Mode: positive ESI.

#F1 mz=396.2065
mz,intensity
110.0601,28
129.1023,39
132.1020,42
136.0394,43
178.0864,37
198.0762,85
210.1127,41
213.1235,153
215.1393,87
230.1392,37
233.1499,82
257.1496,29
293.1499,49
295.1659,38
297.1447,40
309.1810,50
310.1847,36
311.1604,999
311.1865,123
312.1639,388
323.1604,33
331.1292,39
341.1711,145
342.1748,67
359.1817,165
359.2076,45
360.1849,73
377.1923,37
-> Not annotated. Retention 45 s.

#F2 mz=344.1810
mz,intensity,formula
102.0551,63,C4H8NO2+
116.0707,58,C5H10NO2+
127.0868,49,C6H11N2O+
129.1024,115,
136.0760,46,C8H10NO+
148.0606,70,C5H10NO4+
155.0818,94,C7H11N2O2+
169.1338,320,C9H17N2O+
173.0924,42,C7H13N2O3+
182.0815,46,C9H12NO3+
183.1130,98,C9H15N2O2+
197.0923,87,C9H13N2O3+
197.1287,176,C10H17N2O2+
199.1079,887,C9H15N2O3+
200.1115,55,
211.1079,47,C10H15N2O3+
227.1030,999,C10H15N2O4+
228.1066,49,
229.1187,476,C10H17N2O4+
231.0980,58,C9H15N2O5+
245.1136,52,C10H17N2O5+ (C5H9NO lost)
247.1293,168,C10H19N2O5+ (C5H7NO lost)
280.1176,52,C14H18NO5+ (CH8N2O lost)
308.1133,80,
326.1237,113,
326.1704,52,C15H24N3O5+ (H2O lost)
327.2146,70,
344.1820,332,C15H26N3O6+ precursor
-> Likely formula C15H25N3O6 ([M+H]+, ion C15H26N3O6+). Likely class: Carboxylic acids and derivatives. Estimated probability 0.98. Retention 50 s.
Ranked candidates for C15H25N3O6 [M+H]+: Pro-Glu-Val, CC(C)C(NC(=O)C(CCC(=O)O)NC(=O)C1CCCN1)C(=O)O: 43%; not listed: 57%

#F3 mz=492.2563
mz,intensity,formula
110.0714,91,C5H8N3+
116.0708,227,C5H10NO2+
129.1024,319,
156.0770,76,C6H10N3O2+
173.1288,79,C8H17N2O2+
188.0709,529,C11H10NO2+
189.0742,95,
205.0976,130,C11H13N2O2+
215.1393,89,C10H19N2O3+
217.1189,162,C9H17N2O4+
229.1554,116,C11H21N2O3+
230.1392,319,C11H20NO4+
263.1427,147,C19H19O+
265.1549,260,C14H21N2O3+
291.1707,78,
293.1499,487,
295.1653,187,C15H23N2O4+
309.1811,114,C16H25N2O4+
313.1762,147,C15H25N2O5+
323.1616,142,
341.1716,194,C16H25N2O6+
408.2137,999,C20H30N3O6+ (CH8O4 lost)
409.2171,167,
420.2127,81,C21H30N3O6+ (H8O4 lost)
438.2241,378,C21H32N3O7+ (3 H2O lost)
456.2348,599,C21H34N3O8+ (2 H2O lost)
457.2396,103,
492.2501,106,C21H38N3O10+ precursor
-> Likely formula C21H37N3O10 ([M+H]+, ion C21H38N3O10+). Likely class: Carboxylic acids and derivatives. Estimated probability 0.91. Retention 60 s.

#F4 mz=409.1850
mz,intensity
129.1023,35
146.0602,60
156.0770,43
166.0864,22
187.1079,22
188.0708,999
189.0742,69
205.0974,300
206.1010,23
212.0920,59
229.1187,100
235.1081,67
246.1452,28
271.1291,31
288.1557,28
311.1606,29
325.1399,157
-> No confident match or formula. Retention 62 s.

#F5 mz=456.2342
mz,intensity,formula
129.1023,127,
207.1129,44,C11H15N2O2+
210.1127,36,
225.1236,36,
229.1339,103,C14H17N2O+
229.1548,73,C11H21N2O3+
255.1341,42,C12H19N2O4+
258.1340,44,C12H20NO5+
275.1392,999,C15H19N2O3+
276.1436,178,
277.1553,63,C15H21N2O3+
294.1815,248,C15H24N3O3+
318.1549,81,C14H24NO7+
319.1662,48,C17H23N2O4+
336.1919,103,C17H26N3O4+
355.1656,56,C20H23N2O4+
372.1921,374,C20H26N3O4+ (CH8O4 lost)
373.1399,70,
373.1953,61,
384.1920,39,
392.1918,53,
402.1758,87,
402.2027,120,C21H28N3O5+ (3 H2O lost)
403.1860,129,C21H27N2O6+ (2 H2O + NH3 lost)
420.1864,209,
420.2134,87,C21H30N3O6+ (2 H2O lost)
421.1934,41,
438.1968,36,
-> Likely formula C21H33N3O8 ([M+H]+, ion C21H34N3O8+). Likely class: Carboxylic acids and derivatives. Estimated probability 0.97. Retention 42 s.

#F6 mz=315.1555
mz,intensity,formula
114.0551,75,C5H8NO2+
116.0708,444,C5H10NO2+
118.0864,251,C5H12NO2+
129.1023,216,
136.0759,80,C8H10NO+
140.0708,67,C7H10NO2+
152.0708,248,C8H10NO2+
154.0865,64,C8H12NO2+
158.0926,74,
170.0814,96,C8H12NO3+
171.1495,98,C9H19N2O+
173.1287,219,C8H17N2O2+
175.1193,112,
180.0658,79,C9H10NO3+
181.1338,131,C10H17N2O+
198.0763,129,C9H12NO4+
201.1236,89,C9H17N2O3+
211.1080,75,C10H15N2O3+
215.1394,64,C10H19N2O3+
225.1601,351,C12H21N2O2+ (C2H2O4 lost)
227.1394,677,C11H19N2O3+ (C3H4O3 lost)
251.1394,315,C13H19N2O3+ (CH2O2 + H2O lost)
267.1344,69,C13H19N2O4+ (CH4O2 lost)
269.1499,168,C13H21N2O4+ (CH2O2 lost)
279.1341,63,C14H19N2O4+ (2 H2O lost)
297.1449,999,C14H21N2O5+ (H2O lost)
298.1537,91,
315.1554,278,C14H23N2O6+ precursor
-> The ion is C14H23N2O6+. Likely class: Carboxylic acids and derivatives. Estimated probability 1.00. Retention 50 s.

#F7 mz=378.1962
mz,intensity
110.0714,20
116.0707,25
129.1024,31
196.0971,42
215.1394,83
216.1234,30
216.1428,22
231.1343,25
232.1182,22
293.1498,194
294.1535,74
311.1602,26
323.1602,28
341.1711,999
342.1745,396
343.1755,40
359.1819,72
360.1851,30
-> Unknown. Retention 46 s.

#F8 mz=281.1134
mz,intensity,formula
120.0809,999,
121.0842,46,
129.1024,21,
130.0652,32,C9H8N+
132.1020,30,
136.0758,106,
149.0598,25,C9H9O2+
166.0864,796,C9H12NO2+
167.0898,45,
182.0814,58,
189.1024,78,
193.9301,27,
200.0706,33,C12H10NO2+ (CH7NO3 lost)
217.0975,32,C12H13N2O2+ (CH2O2 + H2O lost)
218.0815,71,
221.0927,21,C11H13N2O3+ (C2H4O2 lost)
235.1080,959,C12H15N2O3+ (CH2O2 lost)
236.1117,76,
246.0766,21,C13H12NO4+ (H2O + NH3 lost)
262.1288,25,
263.1031,20,
281.1135,199,C13H17N2O5+ precursor
-> C13H16N2O5, [M+H]+: Asp-Phe or an isomer (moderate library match). NC(CC(=O)O)C(O)=NC(Cc1ccccc1)C(=O)O. Compound class: Carboxylic acids and derivatives. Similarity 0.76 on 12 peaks. Retention 72 s.

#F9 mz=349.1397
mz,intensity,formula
116.0707,607,C5H10NO2+
130.0652,178,C9H8N+
136.0758,220,C8H10NO+
144.0809,245,C10H10N+
156.0815,261,C11H10N+
166.0865,125,C9H12NO2+
173.1287,782,
174.0400,174,C6H8NO5+
188.0708,738,C11H10NO2+
189.0871,132,C7H13N2O4+
201.1235,210,C9H17N2O3+
202.0864,278,C12H12NO2+
207.1130,383,C11H15N2O2+
210.0764,171,C10H12NO4+
217.0823,131,C8H13N2O5+
218.0662,142,C8H12NO6+
229.0976,999,C13H13N2O2+
238.0713,153,C11H12NO5+
256.0819,202,C11H14NO6+ (C6H7N lost)
258.1128,393,C15H16NO3+ (C2H5NO3 lost)
276.1234,344,C15H18NO4+ (C2H3NO2 lost)
284.0769,245,
285.0782,159,
301.1185,158,C16H17N2O4+ (CH4O2 lost)
302.0872,185,
331.1291,255,C17H19N2O5+ (H2O lost)
332.1133,871,C17H18NO6+ (NH3 lost)
349.1386,255,C17H21N2O6+ precursor
-> The ion is C17H21N2O6+. Estimated probability 1.00. Retention 63 s.

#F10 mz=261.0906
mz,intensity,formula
102.0551,72,C4H8NO2+
104.0529,133,C4H10NS+
129.1023,60,
130.0500,142,C5H8NO3+
132.1020,555,C6H14NO2+
133.0319,176,C5H9O2S+
147.1130,35,
148.0605,21,
150.0585,765,C5H12NO2S+
151.0620,26,
167.0817,999,C8H11N2O2+ (C2H6O2S lost)
168.0850,58,
181.0497,35,
195.0766,62,C9H11N2O3+ (CH6OS lost)
197.1286,107,C10H17N2O2+ (O2S lost)
198.1126,113,C10H16NO3+ (HNOS lost)
199.0603,44,
213.0872,660,C9H13N2O4+ (CH4S lost)
214.0908,41,
214.1073,24,
215.0852,77,C9H15N2O2S+ (CH2O2 lost)
215.1394,38,
243.0797,31,
243.1342,56,
243.1703,22,
244.1182,138,
245.0923,48,
261.0905,66,C10H17N2O4S+ precursor
-> Likely formula C10H16N2O4S ([M+H]+, ion C10H17N2O4S+). Likely class: Carboxylic acids and derivatives. Estimated probability 0.98. Retention 69 s.

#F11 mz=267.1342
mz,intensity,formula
101.0711,21,
120.0809,320,
136.0619,87,
166.0865,999,C9H12NO2+
167.0898,47,
203.1181,39,
221.1288,217,C12H17N2O2+ (CH2O2 lost)
249.1237,101,C13H17N2O3+ (H2O lost)
267.1340,208,C13H19N2O4+ precursor
-> The ion is C13H19N2O4+. Likely class: Carboxylic acids and derivatives. Possibly formed in the source. Estimated probability 1.00. Retention 58 s.

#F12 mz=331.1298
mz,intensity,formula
102.0551,349,C4H8NO2+
110.0715,215,
116.0708,999,C5H10NO2+
128.1071,196,C7H14NO+
129.1024,557,
130.0501,672,C5H8NO3+
130.0865,227,C6H12NO2+
132.1022,218,C6H14NO2+
139.0392,195,C7H7O3+
148.0606,474,C5H10NO4+
156.1022,360,C8H14NO2+
158.0927,210,
175.1192,483,
183.1495,193,C10H19N2O+
184.0609,170,
187.1080,197,C8H15N2O3+
187.1445,383,C9H19N2O2+
199.1080,265,C9H15N2O3+
200.1034,196,
215.1395,323,C10H19N2O3+
217.1187,893,C9H17N2O4+
218.1243,209,
222.0764,289,
225.0874,385,
250.0714,260,C7H17NNaO5S+ (C5H7N lost)
268.0827,184,
301.1190,171,C11H22N2NaO4S+ (CH2O lost)
331.1292,410,C12H24N2NaO5S+ precursor
-> The ion is C12H24N2NaO5S+. Another ion of the same compound would help confirm this. Estimated probability 0.91. Retention 55 s.

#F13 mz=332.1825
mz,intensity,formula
102.0551,171,C4H8NO2+
110.0715,100,C5H8N3+
118.0864,242,C5H12NO2+
120.0809,94,
129.1024,457,
130.0500,83,C5H8NO3+
132.1021,207,C6H14NO2+
143.1181,97,C7H15N2O+
147.1131,94,C6H15N2O2+
148.0607,87,C5H10NO4+
155.0817,167,C7H11N2O2+
168.0659,131,C8H10NO3+
169.0974,493,C8H13N2O2+
173.0923,651,C7H13N2O3+
175.1195,96,
186.0764,79,C8H12NO4+
187.1080,999,C8H15N2O3+
198.0766,74,C9H12NO4+
201.0873,412,C8H13N2O4+
214.0712,163,C9H12NO5+
215.1030,935,C9H15N2O4+
215.1396,86,C10H19N2O3+
223.1447,76,C12H19N2O2+
233.1136,817,C9H17N2O5+ (C5H9NO lost)
234.1171,97,
243.1344,121,C11H19N2O4+ (C3H7NO2 lost)
268.8921,173,
269.1504,82,C13H21N2O4+ (CH5NO2 lost)
-> Likely formula C14H25N3O6 ([M+H]+, ion C14H26N3O6+). Estimated probability 0.98. Retention 69 s.

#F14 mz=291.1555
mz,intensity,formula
102.0550,33,
104.0708,23,
110.0714,25,
120.0809,20,
129.1023,35,
132.0657,999,C5H10NO3+
132.1020,51,C6H14NO2+
133.0689,31,
156.0770,21,
158.1179,87,C8H16NO2+
173.1288,23,
199.1443,78,C10H19N2O2+ (C2H4O4 lost)
201.1236,55,C9H17N2O3+ (C3H6O3 lost)
227.1393,85,C11H19N2O3+ (CH2O2 + H2O lost)
227.9388,33,
245.1500,723,C11H21N2O4+ (CH2O2 lost)
246.1535,49,
273.1450,40,
291.1555,208,C12H23N2O6+ precursor
-> Likely formula C12H22N2O6 ([M+H]+, ion C12H23N2O6+). Likely class: Carboxylic acids and derivatives. Estimated probability 0.97. Retention 67 s.

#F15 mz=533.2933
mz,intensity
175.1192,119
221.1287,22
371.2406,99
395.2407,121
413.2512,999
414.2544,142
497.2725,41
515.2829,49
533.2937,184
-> Unknown. Retention 71 s.

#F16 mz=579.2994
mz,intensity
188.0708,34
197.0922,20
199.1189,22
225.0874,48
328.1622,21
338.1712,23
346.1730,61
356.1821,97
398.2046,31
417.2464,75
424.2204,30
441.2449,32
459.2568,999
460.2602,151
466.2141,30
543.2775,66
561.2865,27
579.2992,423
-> Unknown. Retention 63 s.

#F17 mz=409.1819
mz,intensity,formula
129.1024,73,
132.1021,39,
136.0759,31,
150.0552,50,C8H8NO2+
194.0450,40,C9H8NO4+
199.1079,154,C9H15N2O3+
200.1114,28,
201.1236,72,C9H17N2O3+
210.1128,29,
212.0919,80,C10H14NO4+
227.1030,107,C10H15N2O4+
229.1187,104,C10H17N2O4+
235.1445,28,
247.1291,79,C10H19N2O5+
247.1444,64,C14H19N2O2+
271.1293,30,
279.1343,47,C14H19N2O4+
281.1500,81,C14H21N2O4+
293.1137,56,C14H17N2O5+
293.1496,52,C15H21N2O4+
307.1293,52,C15H19N2O5+
309.1449,38,
311.1606,175,C15H23N2O5+ (CH6O5 lost)
325.1398,999,C15H21N2O6+ (CH8O4 lost)
326.1431,100,
355.1506,102,C16H23N2O7+ (3 H2O lost)
373.1422,29,
373.1620,178,C16H25N2O8+ (2 H2O lost)
-> Likely formula C16H28N2O10 ([M+H]+, ion C16H29N2O10+). Estimated probability 0.76. Retention 54 s.

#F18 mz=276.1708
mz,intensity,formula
120.0809,79,
129.1024,79,
132.1021,65,C6H14NO2+
175.0869,51,C10H11N2O+
185.1287,26,
193.9303,42,
203.0817,44,C11H11N2O2+ (C4H11N lost)
211.9409,29,
231.1344,76,
231.1496,91,C14H19N2O+ (CH3NO lost)
259.1445,999,C15H19N2O2+ (NH3 lost)
260.1480,82,
276.1711,614,C15H22N3O2+ precursor
-> The ion is C15H22N3O2+. Likely class: Carboxylic acids and derivatives. Estimated probability 0.99. Retention 61 s.
Ranked candidates for C15H21N3O2 [M+H]+: 3-(4-aminobutyl)-6-benzylpiperazine-2,5-dione, NCCCCC1NC(=O)C(Cc2ccccc2)NC1=O: 39%; not listed: 61%

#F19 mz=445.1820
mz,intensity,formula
116.0708,507,C5H10NO2+
129.1024,471,
136.0759,185,C8H10NO+
147.0766,86,C5H11N2O3+
148.0605,82,C5H10NO4+
165.0549,112,C9H9O3+
175.1191,102,
178.0865,158,C10H12NO2+
182.0814,999,C9H12NO3+
215.1394,923,C10H19N2O3+
216.1338,143,
229.1551,579,C11H21N2O3+
231.1708,117,C11H23N2O3+
237.1240,142,C12H17N2O3+
261.1236,277,C14H17N2O3+
265.1188,251,C13H17N2O4+
270.1451,82,
279.1343,146,C14H19N2O4+
283.1292,802,C13H19N2O5+
289.1185,177,
307.1292,896,C15H19N2O5+
308.1327,85,
315.2028,100,
325.1398,716,C15H21N2O6+
331.2094,237,
361.1404,263,C18H21N2O6+ (CH8O4 lost)
384.2271,95,
445.1809,159,C19H29N2O10+ precursor
-> Likely formula C19H28N2O10 ([M+H]+, ion C19H29N2O10+). Likely class: Carboxylic acids and derivatives. Estimated probability 0.97. Retention 49 s.

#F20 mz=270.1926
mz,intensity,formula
182.1653,15,
183.1493,39,C10H19N2O+ (C2H5N3O lost)
210.1602,22,C11H20N3O+ (CH4N2O lost)
211.1442,413,C11H19N2O2+ (CH5N3 lost)
212.1477,23,
228.1708,10,
229.1548,81,
253.1660,147,C12H21N4O2+ (NH3 lost)
254.1696,10,
270.1926,999,C12H24N5O2+ precursor
-> Likely formula C12H23N5O2 ([M+H]+, ion C12H24N5O2+). Estimated probability 0.99. Retention 46 s.
Ranked candidates for C12H23N5O2 [M+H]+: cyclo(L-Leu-Arg), CC(C)CC1NC(=O)C(CCCNC(=N)N)NC1=O: 42%; CCC(C)C1NC(=O)C(CCCNC(=N)N)NC1=O (in silico): 4%; not listed: 54%

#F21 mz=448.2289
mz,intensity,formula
110.0715,30,
129.1024,209,
196.0969,50,C10H14NO3+
205.0974,61,C11H13N2O2+
211.1446,40,C11H19N2O2+
214.1079,26,
229.1550,33,
232.1183,104,C10H18NO5+
233.0926,35,
246.1822,28,
249.1231,29,
261.1239,27,
267.1343,51,C13H19N2O4+
285.1224,27,
286.1765,72,C13H24N3O4+
291.1709,41,C16H23N2O3+
297.1454,35,
301.1552,40,C17H21N2O3+
309.1811,90,C16H25N2O4+
337.1768,37,
364.1873,704,C18H26N3O5+ (CH8O4 lost)
365.1905,92,
376.1873,100,C19H26N3O5+ (H8O4 lost)
394.1979,273,C19H28N3O6+ (3 H2O lost)
395.2020,33,
412.2085,999,C19H30N3O7+ (2 H2O lost)
413.2116,159,
430.2181,60,C19H32N3O8+ (H2O lost)
-> Likely formula C19H33N3O9 ([M+H]+, ion C19H34N3O9+). Likely class: Carboxylic acids and derivatives. Estimated probability 0.96. Retention 70 s.

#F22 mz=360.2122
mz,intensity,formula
110.0714,46,C5H8N3+
129.1024,999,
130.0500,155,C5H8NO3+
130.0864,62,C6H12NO2+
130.1057,69,
147.0766,230,C5H11N2O3+
147.1131,119,C6H15N2O2+
183.1495,53,C10H19N2O+
185.0924,48,C8H13N2O3+
185.1651,157,C10H21N2O+
186.1126,64,C9H16NO3+
199.1807,54,C11H23N2O+
203.1141,39,
207.1130,53,
210.0764,303,
213.1598,37,
225.1237,848,C11H17N2O3+
226.1275,57,
228.1710,116,C11H22N3O2+
231.1344,91,C10H19N2O4+
243.1343,90,C11H19N2O4+
246.1816,199,C11H24N3O3+
260.1972,80,C12H26N3O3+
261.1446,73,C11H21N2O5+ (C5H9NO lost)
324.1083,109,
342.1191,69,
342.2025,109,C16H28N3O5+ (H2O lost)
360.2139,114,C16H30N3O6+ precursor
-> Likely formula C16H29N3O6 ([M+H]+, ion C16H30N3O6+). Estimated probability 0.99. Retention 67 s.

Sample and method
Organism: Methylibium sp. YR605
Mass spectrometer: Q Exactive
This injection: method: C18 reverse phase, positive mode, Q Exactive; material: culture supernatant; medium: R2A; extract: methanol-water (1:1); strain: Methylibium sp. YR605
Project: Populus trees 153 microbial isolates
Repository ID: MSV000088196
